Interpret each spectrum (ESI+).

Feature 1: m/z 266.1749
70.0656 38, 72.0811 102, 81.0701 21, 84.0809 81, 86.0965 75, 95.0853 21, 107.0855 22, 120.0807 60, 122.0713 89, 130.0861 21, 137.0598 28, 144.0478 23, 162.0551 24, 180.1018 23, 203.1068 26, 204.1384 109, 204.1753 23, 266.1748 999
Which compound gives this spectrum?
Composition C15H24NO3+; not identified further. Confidence 0.99. tR 116 s.
Peak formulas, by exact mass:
- 266.1748: C15H24NO3+ precursor
- 204.1753: C14H22N+ (loss of CH2O3)
- 204.1384: C13H18NO+ (loss of C2H6O2)
- 203.1068: C13H15O2+ (loss of C2H9NO)
- 180.1018: C10H14NO2+ (loss of C5H10O)
- 137.0598: C8H9O2+ (loss of C7H15NO)
- 130.0861: C6H12NO2+ (loss of C9H12O)
- 120.0807: C8H10N+ (loss of C7H14O3)
- 107.0855: C8H11+ (loss of C7H13NO3)
- 95.0853: C7H11+ (loss of C8H13NO3)
- 86.0965: C5H12N+ (loss of C10H12O3)
- 84.0809: C5H10N+ (loss of C10H14O3)
- 81.0701: C6H9+ (loss of C9H15NO3)
- 72.0811: C4H10N+ (loss of C11H14O3)
- 70.0656: C4H8N+ (loss of C11H16O3)

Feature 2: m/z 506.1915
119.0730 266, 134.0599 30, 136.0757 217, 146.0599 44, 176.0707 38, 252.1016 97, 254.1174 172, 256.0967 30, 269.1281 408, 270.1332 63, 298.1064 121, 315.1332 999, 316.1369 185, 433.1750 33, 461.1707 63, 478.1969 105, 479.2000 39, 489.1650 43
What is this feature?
C27H28N3O7+; most likely C27H27N3O7 as [M+H]+. No structure assigned. Confidence 0.99. tR 121 s.
Peak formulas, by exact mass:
- 489.1650: C27H25N2O7+ (loss of NH3)
- 478.1969: C26H28N3O6+ (loss of CO)
- 461.1707: C26H25N2O6+ (loss of CH3NO)
- 315.1332: C17H19N2O4+ (loss of C10H9NO3)
- 298.1064: C17H16NO4+
- 269.1281: C16H17N2O2+
- 254.1174: C16H16NO2+
- 252.1016: C16H14NO2+
- 146.0599: C9H8NO+
- 136.0757: C8H10NO+
- 119.0730: C8H9N+•
Ranked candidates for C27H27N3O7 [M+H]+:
- NC1Cc2ccc(O)c(c2)Oc2ccc(cc2)CC(C(=O)O)NC(=O)C(Cc2ccc(O)cc2)NC1=O (in silico) 0.14
- NC1Cc2ccc(cc2)Oc2cc(ccc2O)CC(C(=O)O)N=C(O)C(Cc2ccc(O)cc2)N=C1O (in silico) 0.03
- none of these 0.83

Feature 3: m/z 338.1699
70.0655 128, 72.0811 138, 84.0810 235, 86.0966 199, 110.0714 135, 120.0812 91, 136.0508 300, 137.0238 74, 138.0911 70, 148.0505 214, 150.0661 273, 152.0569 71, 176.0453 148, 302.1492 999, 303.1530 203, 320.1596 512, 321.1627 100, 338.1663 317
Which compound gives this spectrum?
Composition C16H24N3O5+; not identified further. Confidence 0.98. tR 128 s.
Peak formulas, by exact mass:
- 320.1596: C16H22N3O4+ (loss of H2O)
- 302.1492: C16H20N3O3+ (loss of 2 H2O)
- 176.0453: C8H6N3O2+ (loss of C8H18O3)
- 150.0661: C7H8N3O+ (loss of C9H16O4)
- 148.0505: C7H6N3O+ (loss of C9H18O4)
- 138.0911: C8H12NO+
- 137.0238: C7H5O3+
- 136.0508: C6H6N3O+
- 120.0812: C8H10N+
- 110.0714: C5H8N3+
- 86.0966: C5H12N+
- 84.0810: C5H10N+
- 72.0811: C4H10N+
- 70.0655: C4H8N+

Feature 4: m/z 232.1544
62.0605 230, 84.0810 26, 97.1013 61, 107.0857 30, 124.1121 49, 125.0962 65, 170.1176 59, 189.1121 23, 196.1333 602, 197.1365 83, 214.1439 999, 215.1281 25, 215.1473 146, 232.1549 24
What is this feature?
Composition C11H22NO4+; not identified further. Confidence 1.00. tR 129 s.
Peak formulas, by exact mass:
- 232.1549: C11H22NO4+ precursor
- 214.1439: C11H20NO3+ (loss of H2O)
- 196.1333: C11H18NO2+ (loss of 2 H2O)
- 170.1176: C9H16NO2+ (loss of C2H6O2)
- 125.0962: C8H13O+ (loss of C3H9NO3)
- 124.1121: C8H14N+ (loss of C3H8O4)
- 97.1013: C7H13+ (loss of C4H9NO4)
- 62.0605: C2H8NO+ (loss of C9H14O3)

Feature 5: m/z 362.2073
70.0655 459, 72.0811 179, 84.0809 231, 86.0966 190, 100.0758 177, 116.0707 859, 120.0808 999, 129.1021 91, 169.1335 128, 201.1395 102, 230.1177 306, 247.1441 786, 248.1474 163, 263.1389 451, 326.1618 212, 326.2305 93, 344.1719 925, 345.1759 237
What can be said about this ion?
C19H28N3O4+; most likely C19H27N3O4 as [M+H]+. No structure assigned. Confidence 0.98. tR 132 s.
Peak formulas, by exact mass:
- 344.1719: C19H24N2O4+•
- 326.1618: C19H22N2O3+•
- 263.1389: C14H19N2O3+ (loss of C5H9NO)
- 247.1441: C14H19N2O2+ (loss of C5H9NO2)
- 230.1177: C14H16NO2+ (loss of C5H12N2O2)
- 201.1395: C13H17N2+ (loss of C6H11NO4)
- 169.1335: C9H17N2O+ (loss of C10H11NO3)
- 129.1021: C6H13N2O+
- 120.0808: C8H10N+
- 116.0707: C5H10NO2+
- 100.0758: C5H10NO+
- 86.0966: C5H12N+
- 84.0809: C5H10N+
- 72.0811: C4H10N+
- 70.0655: C4H8N+

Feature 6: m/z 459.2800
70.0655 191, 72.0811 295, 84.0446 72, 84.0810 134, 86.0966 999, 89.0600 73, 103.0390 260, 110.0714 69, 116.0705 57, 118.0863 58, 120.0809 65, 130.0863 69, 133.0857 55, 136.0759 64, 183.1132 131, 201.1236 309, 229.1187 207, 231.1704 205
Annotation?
C21H39N4O7+; most likely C21H38N4O7 as [M+H]+. No structure assigned. Confidence 0.99. tR 134 s.
Peak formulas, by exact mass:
- 231.1704: C11H23N2O3+
- 229.1187: C10H17N2O4+
- 201.1236: C9H17N2O3+
- 183.1132: C9H15N2O2+
- 136.0759: C8H10NO+
- 130.0863: C6H12NO2+
- 120.0809: C8H10N+
- 118.0863: C5H12NO2+
- 116.0705: C5H10NO2+
- 110.0714: C5H8N3+
- 103.0390: C4H7O3+
- 89.0600: C4H9O2+
- 86.0966: C5H12N+
- 84.0810: C5H10N+
- 84.0446: C4H6NO+
- 72.0811: C4H10N+
- 70.0655: C4H8N+
Ranked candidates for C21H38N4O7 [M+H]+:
- CC(C)CC(NC(=O)C(NC(=O)C(N)CCC(=O)O)C(C)C)C(=O)NC(C(=O)O)C(C)C (in silico) 0.16
- none of these 0.84

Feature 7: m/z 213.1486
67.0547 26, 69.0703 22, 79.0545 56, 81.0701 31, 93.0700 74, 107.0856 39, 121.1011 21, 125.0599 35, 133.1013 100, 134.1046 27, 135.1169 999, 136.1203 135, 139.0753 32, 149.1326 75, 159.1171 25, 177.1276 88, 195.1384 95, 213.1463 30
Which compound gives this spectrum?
Composition C12H21O3+; not identified further. Confidence 1.00. tR 135 s.
Peak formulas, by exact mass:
- 213.1463: C12H21O3+ precursor
- 195.1384: C12H19O2+ (loss of H2O)
- 177.1276: C12H17O+ (loss of 2 H2O)
- 149.1326: C11H17+ (loss of CH2O2 + H2O)
- 135.1169: C10H15+ (loss of C2H6O3)
- 93.0700: C7H9+ (loss of C5H12O3)
- 79.0545: C6H7+ (loss of C6H14O3)

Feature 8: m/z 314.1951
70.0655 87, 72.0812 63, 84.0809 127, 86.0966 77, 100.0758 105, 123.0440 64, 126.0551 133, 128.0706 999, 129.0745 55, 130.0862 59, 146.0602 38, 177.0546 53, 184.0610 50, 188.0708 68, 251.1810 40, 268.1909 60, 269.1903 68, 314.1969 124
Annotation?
Composition C16H28NO5+; not identified further. Confidence 0.99. tR 135 s.
Peak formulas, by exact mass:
- 314.1969: C16H28NO5+ precursor
- 268.1909: C15H26NO3+ (loss of CH2O2)
- 184.0610: C8H10NO4+ (loss of C8H18O)
- 130.0862: C6H12NO2+ (loss of C10H16O3)
- 128.0706: C6H10NO2+ (loss of C10H18O3)
- 126.0551: C6H8NO2+ (loss of C10H20O3)
- 123.0440: C7H7O2+ (loss of C9H21NO3)
- 100.0758: C5H10NO+
- 86.0966: C5H12N+
- 84.0809: C5H10N+
- 72.0812: C4H10N+
- 70.0655: C4H8N+

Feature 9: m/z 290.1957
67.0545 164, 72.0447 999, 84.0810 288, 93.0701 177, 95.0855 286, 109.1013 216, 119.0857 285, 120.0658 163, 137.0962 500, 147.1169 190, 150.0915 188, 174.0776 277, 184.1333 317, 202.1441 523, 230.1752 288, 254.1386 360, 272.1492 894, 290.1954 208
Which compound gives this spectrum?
Composition C14H28NO5+; not identified further. Another ion of the same compound would help confirm this. Confidence 0.92. tR 136 s.
Peak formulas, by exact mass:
- 290.1954: C14H28NO5+ precursor
- 230.1752: C12H24NO3+ (loss of C2H4O2)
- 202.1441: C10H20NO3+ (loss of C4H8O2)
- 184.1333: C10H18NO2+ (loss of C4H10O3)
- 150.0915: C9H12NO+ (loss of C5H16O4)
- 147.1169: C11H15+ (loss of C3H13NO5)
- 137.0962: C9H13O+ (loss of C5H15NO4)
- 120.0658: C4H10NO3+ (loss of C10H18O2)
- 119.0857: C9H11+ (loss of C5H17NO5)
- 109.1013: C8H13+ (loss of C6H15NO5)
- 95.0855: C7H11+ (loss of C7H17NO5)
- 93.0701: C7H9+ (loss of C7H19NO5)
- 84.0810: C5H10N+
- 72.0447: C3H6NO+
- 67.0545: C5H7+

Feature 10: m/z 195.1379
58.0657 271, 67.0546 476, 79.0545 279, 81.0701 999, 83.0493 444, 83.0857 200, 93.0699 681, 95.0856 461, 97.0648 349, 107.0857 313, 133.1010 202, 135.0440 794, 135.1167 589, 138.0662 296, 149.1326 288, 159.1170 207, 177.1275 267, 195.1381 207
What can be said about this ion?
Composition C12H19O2+; not identified further. Confidence 1.00. tR 137 s.
Peak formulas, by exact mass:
- 195.1381: C12H19O2+ precursor
- 177.1275: C12H17O+ (loss of H2O)
- 159.1170: C12H15+ (loss of 2 H2O)
- 149.1326: C11H17+ (loss of CH2O2)
- 135.1167: C10H15+ (loss of C2H4O2)
- 107.0857: C8H11+ (loss of C4H8O2)
- 97.0648: C6H9O+ (loss of C6H10O)
- 95.0856: C7H11+ (loss of C5H8O2)
- 93.0699: C7H9+ (loss of C5H10O2)
- 83.0857: C6H11+ (loss of C6H8O2)
- 83.0493: C5H7O+ (loss of C7H12O)
- 81.0701: C6H9+ (loss of C6H10O2)
- 79.0545: C6H7+ (loss of C6H12O2)
- 67.0546: C5H7+ (loss of C7H12O2)

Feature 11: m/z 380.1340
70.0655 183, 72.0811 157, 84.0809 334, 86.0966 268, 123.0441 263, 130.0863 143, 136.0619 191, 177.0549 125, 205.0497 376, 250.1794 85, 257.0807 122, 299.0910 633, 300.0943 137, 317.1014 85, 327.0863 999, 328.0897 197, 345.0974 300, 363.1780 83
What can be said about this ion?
Composition C18H22NO8+; not identified further. Confidence 0.97. tR 138 s.
Peak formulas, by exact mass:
- 345.0974: C18H17O7+ (loss of H2O + NH3)
- 327.0863: C18H15O6+ (loss of 2 H2O + NH3)
- 317.1014: C17H17O6+ (loss of CH5NO2)
- 299.0910: C17H15O5+ (loss of CH7NO3)
- 257.0807: C15H13O4+ (loss of C3H9NO4)
- 205.0497: C11H9O4+ (loss of C7H13NO4)
- 177.0549: C10H9O3+
- 123.0441: C7H7O2+

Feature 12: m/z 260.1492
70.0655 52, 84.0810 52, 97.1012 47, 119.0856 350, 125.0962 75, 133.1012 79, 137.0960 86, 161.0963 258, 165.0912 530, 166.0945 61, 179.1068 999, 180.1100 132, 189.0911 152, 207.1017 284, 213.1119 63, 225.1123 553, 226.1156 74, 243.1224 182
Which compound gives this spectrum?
Composition C12H22NO5+; not identified further. Confidence 1.00. tR 138 s.
Peak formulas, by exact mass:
- 243.1224: C12H19O5+ (loss of NH3)
- 225.1123: C12H17O4+ (loss of H2O + NH3)
- 213.1119: C11H17O4+ (loss of CH5NO)
- 207.1017: C12H15O3+ (loss of 2 H2O + NH3)
- 189.0911: C12H13O2+ (loss of H9NO3)
- 179.1068: C11H15O2+ (loss of CH7NO3)
- 165.0912: C10H13O2+ (loss of C2H9NO3)
- 161.0963: C11H13O+ (loss of CH9NO4)
- 137.0960: C9H13O+ (loss of C3H9NO4)
- 125.0962: C8H13O+ (loss of C4H9NO4)
- 119.0856: C9H11+ (loss of C3H11NO5)
- 97.1012: C7H13+ (loss of C5H9NO5)

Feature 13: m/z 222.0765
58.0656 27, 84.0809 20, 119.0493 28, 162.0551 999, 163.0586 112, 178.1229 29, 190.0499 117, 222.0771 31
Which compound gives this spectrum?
C11H12NO4+; most likely C11H11NO4 as [M+H]+. No structure assigned. Confidence 0.96. tR 140 s.
Peak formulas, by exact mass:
- 222.0771: C11H12NO4+ precursor
- 190.0499: C10H8NO3+ (loss of CH4O)
- 162.0551: C9H8NO2+ (loss of C2H4O2)
Ranked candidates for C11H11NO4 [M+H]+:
- Methyl 5-hydroxyoxindole-3-acetate, COC(=O)CC1C(=O)Nc2ccc(O)cc21 0.12
- none of these 0.88

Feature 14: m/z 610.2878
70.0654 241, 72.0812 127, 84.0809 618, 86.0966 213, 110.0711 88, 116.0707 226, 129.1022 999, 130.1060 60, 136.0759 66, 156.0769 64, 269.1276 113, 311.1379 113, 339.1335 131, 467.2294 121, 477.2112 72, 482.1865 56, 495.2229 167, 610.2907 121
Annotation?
C31H40N5O8+; most likely C31H39N5O8 as [M+H]+. No structure assigned. Confidence 0.97. tR 141 s.
Peak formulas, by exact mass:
- 610.2907: C31H40N5O8+ precursor
- 495.2229: C26H31N4O6+ (loss of C5H9NO2)
- 477.2112: C26H29N4O5+ (loss of C5H11NO3)
- 467.2294: C25H31N4O5+ (loss of C6H9NO3)
- 339.1335: C19H19N2O4+
- 311.1379: C18H19N2O3+
- 269.1276: C16H17N2O2+
- 156.0769: C6H10N3O2+
- 136.0759: C8H10NO+
- 129.1022: C6H13N2O+
- 116.0707: C5H10NO2+
- 110.0711: C5H8N3+
- 86.0966: C5H12N+
- 84.0809: C5H10N+
- 72.0812: C4H10N+
- 70.0654: C4H8N+

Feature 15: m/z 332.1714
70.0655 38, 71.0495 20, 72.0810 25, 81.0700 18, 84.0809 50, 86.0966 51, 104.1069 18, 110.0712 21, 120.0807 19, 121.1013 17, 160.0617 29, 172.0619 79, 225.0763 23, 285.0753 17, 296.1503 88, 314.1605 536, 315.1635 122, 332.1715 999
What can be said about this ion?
Best formula C16H21N5O3 as [M+H]+; not identified further. tR 143 s.
Peak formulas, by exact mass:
- 332.1715: C16H22N5O3+ precursor
- 314.1605: C16H20N5O2+ (loss of H2O)
- 296.1503: C16H18N5O+ (loss of 2 H2O)
- 172.0619: C8H6N5+ (loss of C8H16O3)
- 160.0617: C7H6N5+ (loss of C9H16O3)
- 86.0966: C5H12N+
- 84.0809: C5H10N+
- 72.0810: C4H10N+
- 70.0655: C4H8N+

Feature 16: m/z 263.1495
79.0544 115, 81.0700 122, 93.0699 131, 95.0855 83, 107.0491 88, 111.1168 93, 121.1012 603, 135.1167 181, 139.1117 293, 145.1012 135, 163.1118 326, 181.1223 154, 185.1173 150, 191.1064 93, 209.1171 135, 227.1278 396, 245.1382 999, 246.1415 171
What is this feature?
C12H23O6+; most likely C12H22O6 as [M+H]+. No structure assigned. Confidence 0.99. tR 144 s.
Peak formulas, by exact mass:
- 245.1382: C12H21O5+ (loss of H2O)
- 227.1278: C12H19O4+ (loss of 2 H2O)
- 209.1171: C12H17O3+ (loss of 3 H2O)
- 191.1064: C12H15O2+ (loss of H8O4)
- 185.1173: C10H17O3+ (loss of C2H6O3)
- 181.1223: C11H17O2+ (loss of CH6O4)
- 163.1118: C11H15O+ (loss of CH8O5)
- 145.1012: C11H13+ (loss of CH10O6)
- 139.1117: C9H15O+ (loss of C3H8O5)
- 135.1167: C10H15+ (loss of C2H8O6)
- 111.1168: C8H15+ (loss of C4H8O6)
- 107.0491: C7H7O+ (loss of C5H16O5)
- 95.0855: C7H11+ (loss of C5H12O6)
- 93.0699: C7H9+ (loss of C5H14O6)
- 81.0700: C6H9+ (loss of C6H14O6)
- 79.0544: C6H7+ (loss of C6H16O6)

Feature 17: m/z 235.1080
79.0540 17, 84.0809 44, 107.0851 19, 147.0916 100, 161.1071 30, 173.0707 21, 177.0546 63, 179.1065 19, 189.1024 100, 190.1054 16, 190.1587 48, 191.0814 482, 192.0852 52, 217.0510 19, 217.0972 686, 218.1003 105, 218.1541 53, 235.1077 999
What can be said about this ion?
Composition C12H15N2O3+; not identified further. Confidence 1.00. tR 145 s.
Peak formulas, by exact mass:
- 235.1077: C12H15N2O3+ precursor
- 217.0972: C12H13N2O2+ (loss of H2O)
- 191.0814: C10H11N2O2+ (loss of C2H4O)
- 189.1024: C11H13N2O+ (loss of CH2O2)
- 177.0546: C10H9O3+ (loss of C2H6N2)
- 161.1071: C10H13N2+ (loss of C2H2O3)
- 147.0916: C9H11N2+ (loss of C3H4O3)
- 84.0809: C5H10N+ (loss of C7H5NO3)

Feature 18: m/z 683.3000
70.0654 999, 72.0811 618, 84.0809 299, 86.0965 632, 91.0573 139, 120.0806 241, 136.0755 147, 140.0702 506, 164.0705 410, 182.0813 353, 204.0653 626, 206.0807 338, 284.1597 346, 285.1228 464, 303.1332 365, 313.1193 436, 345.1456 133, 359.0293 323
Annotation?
Precursor ion composition C24H51N4O16S+; no structure assigned. tR 145 s.
Peak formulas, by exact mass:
- 284.1597: C13H22N3O4+
- 206.0807: C11H12NO3+
- 204.0653: C11H10NO3+
- 182.0813: C9H12NO3+
- 164.0705: C9H10NO2+
- 140.0702: C7H10NO2+
- 136.0755: C8H10NO+
- 120.0806: C8H10N+
- 91.0573: C4H11S+
- 86.0965: C5H12N+
- 84.0809: C5H10N+
- 72.0811: C4H10N+
- 70.0654: C4H8N+

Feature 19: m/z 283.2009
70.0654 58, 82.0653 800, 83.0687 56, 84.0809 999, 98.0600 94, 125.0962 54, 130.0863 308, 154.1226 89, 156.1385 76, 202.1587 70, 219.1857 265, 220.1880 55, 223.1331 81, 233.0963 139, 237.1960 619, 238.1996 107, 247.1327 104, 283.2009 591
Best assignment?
Composition C15H27N2O3+; not identified further. Confidence 0.96. tR 148 s.
Peak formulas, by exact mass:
- 283.2009: C15H27N2O3+ precursor
- 237.1960: C14H25N2O+ (loss of CH2O2)
- 223.1331: C13H19O3+ (loss of C2H8N2)
- 219.1857: C14H23N2+ (loss of CH2O2 + H2O)
- 202.1587: C14H20N+ (loss of CH7NO3)
- 156.1385: C9H18NO+ (loss of C6H9NO2)
- 154.1226: C9H16NO+ (loss of C6H11NO2)
- 130.0863: C6H12NO2+ (loss of C9H15NO)
- 125.0962: C8H13O+ (loss of C7H14N2O2)
- 98.0600: C5H8NO+ (loss of C10H19NO2)
- 84.0809: C5H10N+ (loss of C10H17NO3)
- 82.0653: C5H8N+
- 70.0654: C4H8N+

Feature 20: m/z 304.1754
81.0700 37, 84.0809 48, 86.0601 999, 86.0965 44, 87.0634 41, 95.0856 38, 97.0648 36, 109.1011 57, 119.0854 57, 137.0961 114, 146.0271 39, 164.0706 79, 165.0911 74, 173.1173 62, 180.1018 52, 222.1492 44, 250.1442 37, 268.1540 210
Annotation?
C14H26NO6+; most likely C14H25NO6 as [M+H]+. No structure assigned. Confidence 0.97. tR 149 s.
Peak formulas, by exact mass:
- 268.1540: C14H22NO4+ (loss of 2 H2O)
- 222.1492: C13H20NO2+ (loss of CH6O4)
- 173.1173: C9H17O3+ (loss of C5H9NO3)
- 165.0911: C10H13O2+ (loss of C4H13NO4)
- 164.0706: C9H10NO2+ (loss of C5H16O4)
- 137.0961: C9H13O+ (loss of C5H13NO5)
- 119.0854: C9H11+ (loss of C5H15NO6)
- 109.1011: C8H13+ (loss of C6H13NO6)
- 86.0965: C5H12N+
- 86.0601: C4H8NO+
- 84.0809: C5H10N+

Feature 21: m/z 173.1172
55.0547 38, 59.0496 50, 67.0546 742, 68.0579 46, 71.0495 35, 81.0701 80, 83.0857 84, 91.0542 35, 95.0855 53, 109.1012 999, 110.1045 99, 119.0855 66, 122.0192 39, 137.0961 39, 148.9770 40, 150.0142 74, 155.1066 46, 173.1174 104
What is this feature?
Composition C9H17O3+; not identified further. May be an in-source fragment. Confidence 1.00. tR 149 s.
Peak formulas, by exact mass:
- 173.1174: C9H17O3+ precursor
- 155.1066: C9H15O2+ (loss of H2O)
- 119.0855: C9H11+ (loss of 3 H2O)
- 109.1012: C8H13+ (loss of CH2O2 + H2O)
- 95.0855: C7H11+ (loss of C2H6O3)
- 83.0857: C6H11+ (loss of C3H6O3)
- 81.0701: C6H9+ (loss of C3H8O3)
- 67.0546: C5H7+ (loss of C4H10O3)
- 59.0496: C3H7O+ (loss of C6H10O2)

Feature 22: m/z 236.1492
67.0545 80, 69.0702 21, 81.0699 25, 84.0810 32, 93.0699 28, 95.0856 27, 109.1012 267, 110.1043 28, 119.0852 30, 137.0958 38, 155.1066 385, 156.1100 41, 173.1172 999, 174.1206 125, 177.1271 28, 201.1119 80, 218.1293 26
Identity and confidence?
C10H22NO5+; most likely C10H18O5 as [M+NH4]+. No structure assigned. Confidence 0.97. tR 150 s.
Peak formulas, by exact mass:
- 201.1119: C10H17O4+ (loss of H2O + NH3)
- 173.1172: C9H17O3+ (loss of CH5NO2)
- 155.1066: C9H15O2+ (loss of CH7NO3)
- 109.1012: C8H13+ (loss of C2H9NO5)
- 67.0545: C5H7+ (loss of C5H15NO5)
Ranked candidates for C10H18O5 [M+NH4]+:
- 2-Hydroxydecanedioic acid, O=C(O)CCCCCCCC(O)C(=O)O 0.24
- none of these 0.76

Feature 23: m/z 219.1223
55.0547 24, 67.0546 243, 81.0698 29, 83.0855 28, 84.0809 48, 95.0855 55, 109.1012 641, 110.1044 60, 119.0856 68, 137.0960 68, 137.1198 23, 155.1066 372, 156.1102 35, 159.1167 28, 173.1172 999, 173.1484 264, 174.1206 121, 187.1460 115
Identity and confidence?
C10H19O5+; most likely C10H18O5 as [M+H]+. No structure assigned. Confidence 0.98. tR 150 s.
Peak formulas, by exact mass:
- 173.1172: C9H17O3+ (loss of CH2O2)
- 155.1066: C9H15O2+ (loss of CH2O2 + H2O)
- 137.0960: C9H13O+ (loss of CH6O4)
- 119.0856: C9H11+ (loss of CH8O5)
- 109.1012: C8H13+ (loss of C2H6O5)
- 95.0855: C7H11+ (loss of C3H8O5)
- 67.0546: C5H7+ (loss of C5H12O5)
Ranked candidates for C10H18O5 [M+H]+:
- 2-Hydroxydecanedioic acid, O=C(O)CCCCCCCC(O)C(=O)O 0.44
- none of these 0.56

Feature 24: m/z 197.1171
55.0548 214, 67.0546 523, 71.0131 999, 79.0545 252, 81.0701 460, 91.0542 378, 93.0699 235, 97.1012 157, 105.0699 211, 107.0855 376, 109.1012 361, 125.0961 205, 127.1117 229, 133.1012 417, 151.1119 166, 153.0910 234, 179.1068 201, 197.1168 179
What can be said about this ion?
Composition C11H17O3+; not identified further. Confidence 1.00. tR 154 s.
Peak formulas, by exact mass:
- 197.1168: C11H17O3+ precursor
- 179.1068: C11H15O2+ (loss of H2O)
- 153.0910: C9H13O2+ (loss of C2H4O)
- 151.1119: C10H15O+ (loss of CH2O2)
- 127.1117: C8H15O+ (loss of C3H2O2)
- 125.0961: C8H13O+ (loss of C3H4O2)
- 109.1012: C8H13+ (loss of C3H4O3)
- 107.0855: C8H11+ (loss of C3H6O3)
- 105.0699: C8H9+ (loss of C3H8O3)
- 97.1012: C7H13+ (loss of C4H4O3)
- 93.0699: C7H9+ (loss of C4H8O3)
- 91.0542: C7H7+ (loss of C4H10O3)
- 81.0701: C6H9+ (loss of C5H8O3)
- 79.0545: C6H7+ (loss of C5H10O3)
- 71.0131: C3H3O2+ (loss of C8H14O)
- 67.0546: C5H7+ (loss of C6H10O3)
- 55.0548: C4H7+ (loss of C7H10O3)

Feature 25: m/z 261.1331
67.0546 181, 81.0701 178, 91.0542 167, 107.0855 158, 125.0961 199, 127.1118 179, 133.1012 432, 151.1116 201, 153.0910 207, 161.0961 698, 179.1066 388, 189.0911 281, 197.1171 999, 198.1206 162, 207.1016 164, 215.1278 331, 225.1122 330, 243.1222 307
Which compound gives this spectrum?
C12H21O6+; most likely C12H20O6 as [M+H]+. No structure assigned. Confidence 0.92. tR 155 s.
Peak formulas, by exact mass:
- 243.1222: C12H19O5+ (loss of H2O)
- 225.1122: C12H17O4+ (loss of 2 H2O)
- 215.1278: C11H19O4+ (loss of CH2O2)
- 207.1016: C12H15O3+ (loss of 3 H2O)
- 197.1171: C11H17O3+ (loss of CH2O2 + H2O)
- 189.0911: C12H13O2+ (loss of H8O4)
- 179.1066: C11H15O2+ (loss of CH6O4)
- 161.0961: C11H13O+ (loss of CH8O5)
- 153.0910: C9H13O2+ (loss of C3H8O4)
- 151.1116: C10H15O+ (loss of C2H6O5)
- 127.1118: C8H15O+ (loss of C4H6O5)
- 125.0961: C8H13O+ (loss of C4H8O5)
- 107.0855: C8H11+ (loss of C4H10O6)
- 91.0542: C7H7+ (loss of C5H14O6)
- 81.0701: C6H9+ (loss of C6H12O6)
- 67.0546: C5H7+ (loss of C7H14O6)
Ranked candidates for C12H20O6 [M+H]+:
- O=C(O)CCCCCCCC(=O)CC(O)C(=O)O (in silico) 0.07
- 8-[(2S,4S)-2,4-dihydroxy-3-oxooxolan-2-yl]octanoic acid, O=C(O)CCCCCCCC1(O)OCC(O)C1=O 0.04
- none of these 0.89

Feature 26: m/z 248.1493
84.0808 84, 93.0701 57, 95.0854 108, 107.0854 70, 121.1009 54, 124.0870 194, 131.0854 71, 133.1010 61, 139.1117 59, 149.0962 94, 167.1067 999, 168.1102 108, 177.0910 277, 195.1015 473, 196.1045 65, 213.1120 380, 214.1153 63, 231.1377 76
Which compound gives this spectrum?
Composition C11H22NO5+; not identified further. Confidence 1.00. tR 156 s.
Peak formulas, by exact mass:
- 213.1120: C11H17O4+ (loss of H2O + NH3)
- 195.1015: C11H15O3+ (loss of 2 H2O + NH3)
- 177.0910: C11H13O2+ (loss of H9NO3)
- 167.1067: C10H15O2+ (loss of CH7NO3)
- 149.0962: C10H13O+ (loss of CH9NO4)
- 139.1117: C9H15O+ (loss of C2H7NO4)
- 131.0854: C10H11+ (loss of CH11NO5)
- 107.0854: C8H11+ (loss of C3H11NO5)
- 95.0854: C7H11+ (loss of C4H11NO5)
- 93.0701: C7H9+ (loss of C4H13NO5)

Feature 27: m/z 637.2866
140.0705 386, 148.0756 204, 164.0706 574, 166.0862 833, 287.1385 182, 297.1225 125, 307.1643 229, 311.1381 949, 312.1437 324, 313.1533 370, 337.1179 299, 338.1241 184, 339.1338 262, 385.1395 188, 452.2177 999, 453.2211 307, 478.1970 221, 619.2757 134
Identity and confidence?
C33H41N4O9+; most likely C33H40N4O9 as [M+H]+. No structure assigned. Confidence 0.92. tR 156 s.
Peak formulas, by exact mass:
- 619.2757: C33H39N4O8+ (loss of H2O)
- 478.1970: C26H28N3O6+ (loss of C7H13NO3)
- 452.2177: C25H30N3O5+ (loss of C8H11NO4)
- 385.1395: C20H21N2O6+
- 339.1338: C19H19N2O4+
- 338.1241: C16H20NO7+
- 337.1179: C19H17N2O4+
- 313.1533: C18H21N2O3+
- 311.1381: C18H19N2O3+
- 307.1643: C16H23N2O4+
- 297.1225: C17H17N2O3+
- 287.1385: C16H19N2O3+
- 166.0862: C9H12NO2+
- 164.0706: C9H10NO2+
- 148.0756: C9H10NO+
- 140.0705: C7H10NO2+
Ranked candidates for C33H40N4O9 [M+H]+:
- CC1=C(CCC(=O)O)C(=Cc2[nH]c(CC3NC(=O)C(C(O)CO)=C3C)c(C)c2CCC(=O)O)N=C1C=C1NC(=O)C(C)=C1CCO (in silico) 0.06
- Cc1c(C=O)[nH]c(Cc2[nH]c3c(c2C)C(=O)C(C(=O)O)C3c2[nH]c(CC3NC(=O)C(CO)C3C)c(C)c2CCC(=O)O)c1CCO (in silico) 0.04
- none of these 0.90

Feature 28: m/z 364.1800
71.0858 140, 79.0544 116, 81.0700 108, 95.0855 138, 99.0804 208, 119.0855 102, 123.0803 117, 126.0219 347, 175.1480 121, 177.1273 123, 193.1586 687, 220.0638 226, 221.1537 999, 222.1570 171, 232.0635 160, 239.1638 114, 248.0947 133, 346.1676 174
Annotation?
C16H30NO6S+; most likely C16H29NO6S as [M+H]+. No structure assigned. Confidence 0.92. tR 158 s.
Peak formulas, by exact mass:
- 346.1676: C16H28NO5S+ (loss of H2O)
- 248.0947: C10H18NO4S+ (loss of C6H12O2)
- 239.1638: C14H23O3+ (loss of C2H7NO3S)
- 232.0635: C9H14NO4S+ (loss of C7H16O2)
- 221.1537: C14H21O2+ (loss of C2H9NO4S)
- 220.0638: C8H14NO4S+ (loss of C8H16O2)
- 193.1586: C13H21O+ (loss of C3H9NO5S)
- 177.1273: C12H17O+ (loss of C4H13NO5S)
- 175.1480: C13H19+ (loss of C3H11NO6S)
- 126.0219: C2H8NO3S+
- 123.0803: C8H11O+
- 119.0855: C9H11+
- 99.0804: C6H11O+
- 95.0855: C7H11+
- 81.0700: C6H9+
- 79.0544: C6H7+
- 71.0858: C5H11+
Ranked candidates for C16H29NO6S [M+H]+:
- CCCCCC(=O)CCC(=O)CCCCC(=O)NCCS(=O)(=O)O (in silico) 0.15
- CCCCCC(=O)CCCC(=O)CCCC(=O)NCCS(=O)(=O)O (in silico) 0.03
- none of these 0.82

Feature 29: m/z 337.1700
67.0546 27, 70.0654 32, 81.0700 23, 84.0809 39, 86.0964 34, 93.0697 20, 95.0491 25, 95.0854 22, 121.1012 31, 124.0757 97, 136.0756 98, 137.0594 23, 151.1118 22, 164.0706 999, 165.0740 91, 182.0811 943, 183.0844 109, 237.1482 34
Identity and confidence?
No annotation. tR 159 s.

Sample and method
Sample origin: Mus musculus
Acquired on: Q Exactive
Preparation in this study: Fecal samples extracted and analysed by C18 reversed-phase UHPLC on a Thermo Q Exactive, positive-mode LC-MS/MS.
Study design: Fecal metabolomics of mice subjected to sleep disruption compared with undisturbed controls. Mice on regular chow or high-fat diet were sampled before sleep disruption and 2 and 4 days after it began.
Strain: C57BL/6N
Time: before sleep disruption
Latitude and longitude as deposited: 42.06 N, 87.67 W
Medium: regular chow diet
Treatment: sleep disruption
Method: C18 RP UHPLC, Q Exactive, positive mode
Material: feces
Title: ONR MouseStudy
Keywords: Sleep Disruption
MassIVE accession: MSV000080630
